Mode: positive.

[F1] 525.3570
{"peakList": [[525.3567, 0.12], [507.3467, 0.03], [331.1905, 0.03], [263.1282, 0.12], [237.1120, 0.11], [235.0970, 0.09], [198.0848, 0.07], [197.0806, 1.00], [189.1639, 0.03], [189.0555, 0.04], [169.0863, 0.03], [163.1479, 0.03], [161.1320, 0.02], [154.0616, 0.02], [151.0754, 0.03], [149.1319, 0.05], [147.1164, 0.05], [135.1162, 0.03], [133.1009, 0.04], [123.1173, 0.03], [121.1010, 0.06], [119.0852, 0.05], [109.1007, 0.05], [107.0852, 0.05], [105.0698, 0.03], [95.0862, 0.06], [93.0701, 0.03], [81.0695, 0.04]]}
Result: Tentative composition C33H49O5+. This ion alone may not settle the call. Retention 17.9 min.
Peak formulas, by exact mass: 81.0695 C6H9+; 95.0862 C7H11+; 107.0852 C8H11+; 109.1007 C8H13+; 119.0852 C9H11+; 121.1010 C9H13+; 147.1164 C11H15+; 149.1319 C11H17+; 197.0806 C10H13O4+; 235.0970 C13H15O4+; 237.1120 C13H17O4+; 263.1282 C15H19O4+; 525.3567 C33H49O5+ (precursor)

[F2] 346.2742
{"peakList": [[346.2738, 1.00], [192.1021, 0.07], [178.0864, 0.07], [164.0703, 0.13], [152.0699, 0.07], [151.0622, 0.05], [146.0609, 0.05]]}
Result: Composition C22H36NO2+; not identified further. Retention 17.9 min.
Peak formulas, by exact mass: 146.0609 C9H8NO+; 151.0622 C8H9NO2+•; 152.0699 C8H10NO2+ (loss of C14H26); 164.0703 C9H10NO2+ (loss of C13H26); 178.0864 C10H12NO2+ (loss of C12H24); 192.1021 C11H14NO2+ (loss of C11H22); 346.2738 C22H36NO2+ (precursor)

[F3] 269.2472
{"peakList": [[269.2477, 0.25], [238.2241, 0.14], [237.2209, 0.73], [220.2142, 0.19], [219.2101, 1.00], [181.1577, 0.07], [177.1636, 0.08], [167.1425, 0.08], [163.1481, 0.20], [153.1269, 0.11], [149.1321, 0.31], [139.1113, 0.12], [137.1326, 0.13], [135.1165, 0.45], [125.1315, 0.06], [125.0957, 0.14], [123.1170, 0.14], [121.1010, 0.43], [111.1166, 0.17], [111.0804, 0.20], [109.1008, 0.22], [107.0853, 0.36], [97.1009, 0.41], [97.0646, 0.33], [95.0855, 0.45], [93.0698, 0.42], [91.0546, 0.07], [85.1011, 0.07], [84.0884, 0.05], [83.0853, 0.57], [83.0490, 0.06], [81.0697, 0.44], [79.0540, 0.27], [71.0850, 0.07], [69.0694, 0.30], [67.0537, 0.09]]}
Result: Composition C17H33O2+; not identified further. Class: Fatty Acyls. May be an in-source fragment. Retention 17.9 min.
Peak formulas, by exact mass: 67.0537 C5H7+; 69.0694 C5H9+; 71.0850 C5H11+ (loss of C12H22O2); 79.0540 C6H7+ (loss of C11H26O2); 81.0697 C6H9+ (loss of C11H24O2); 83.0490 C5H7O+ (loss of C12H26O); 83.0853 C6H11+ (loss of C11H22O2); 85.1011 C6H13+ (loss of C11H20O2); 91.0546 C7H7+ (loss of C10H26O2); 93.0698 C7H9+ (loss of C10H24O2); 95.0855 C7H11+ (loss of C10H22O2); 97.0646 C6H9O+ (loss of C11H24O); 97.1009 C7H13+ (loss of C10H20O2); 107.0853 C8H11+ (loss of C9H22O2); 109.1008 C8H13+ (loss of C9H20O2); 111.0804 C7H11O+ (loss of C10H22O); 111.1166 C8H15+ (loss of C9H18O2); 121.1010 C9H13+ (loss of C8H20O2); 123.1170 C9H15+ (loss of C8H18O2); 125.0957 C8H13O+ (loss of C9H20O); 125.1315 C9H17+ (loss of C8H16O2); 135.1165 C10H15+ (loss of C7H18O2); 137.1326 C10H17+ (loss of C7H16O2); 139.1113 C9H15O+ (loss of C8H18O); 153.1269 C10H17O+ (loss of C7H16O); 167.1425 C11H19O+ (loss of C6H14O); 181.1577 C12H21O+ (loss of C5H12O); 219.2101 C16H27+ (loss of CH6O2); 237.2209 C16H29O+ (loss of CH4O); 269.2477 C17H33O2+ (precursor)

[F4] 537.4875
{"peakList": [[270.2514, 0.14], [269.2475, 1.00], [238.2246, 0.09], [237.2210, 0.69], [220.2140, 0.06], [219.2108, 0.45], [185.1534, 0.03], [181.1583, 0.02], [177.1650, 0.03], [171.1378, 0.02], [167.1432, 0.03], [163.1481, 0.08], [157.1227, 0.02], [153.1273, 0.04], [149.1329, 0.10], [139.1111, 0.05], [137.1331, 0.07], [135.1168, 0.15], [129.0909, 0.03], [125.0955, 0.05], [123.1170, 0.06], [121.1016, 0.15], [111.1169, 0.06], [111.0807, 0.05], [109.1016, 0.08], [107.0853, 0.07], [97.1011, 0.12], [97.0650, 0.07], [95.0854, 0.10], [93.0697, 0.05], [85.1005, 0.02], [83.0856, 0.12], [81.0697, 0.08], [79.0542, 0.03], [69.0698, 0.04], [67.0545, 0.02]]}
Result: Composition C34H65O4+; not identified further. Retention 18.0 min.
Peak formulas, by exact mass: 69.0698 C5H9+; 81.0697 C6H9+; 83.0856 C6H11+; 93.0697 C7H9+; 95.0854 C7H11+; 97.0650 C6H9O+; 97.1011 C7H13+; 107.0853 C8H11+; 109.1016 C8H13+; 111.0807 C7H11O+; 111.1169 C8H15+; 121.1016 C9H13+; 123.1170 C9H15+; 125.0955 C8H13O+; 135.1168 C10H15+; 137.1331 C10H17+; 139.1111 C9H15O+; 149.1329 C11H17+; 153.1273 C10H17O+; 163.1481 C12H19+; 219.2108 C16H27+; 237.2210 C16H29O+; 269.2475 C17H33O2+

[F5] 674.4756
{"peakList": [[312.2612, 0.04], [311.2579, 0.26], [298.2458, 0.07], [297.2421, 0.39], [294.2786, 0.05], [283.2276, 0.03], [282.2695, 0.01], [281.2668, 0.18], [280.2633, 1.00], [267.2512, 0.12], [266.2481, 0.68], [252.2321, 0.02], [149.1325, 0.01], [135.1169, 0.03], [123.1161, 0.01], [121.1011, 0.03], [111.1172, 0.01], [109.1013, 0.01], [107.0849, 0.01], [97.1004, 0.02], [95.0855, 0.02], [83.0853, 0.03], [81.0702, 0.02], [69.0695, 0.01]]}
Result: Composition C36H69NO8P+; not identified further. Retention 18.0 min.
Peak formulas, by exact mass: 266.2481 C17H32NO+; 280.2633 C18H34NO+; 294.2786 C19H36NO+; 297.2421 C18H33O3+; 311.2579 C19H35O3+

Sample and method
Organism: Pseudoalteromonas
Acquired on: impact II
Material: bacterial culture from coral isolate
Extract: dried (lyophilized) material
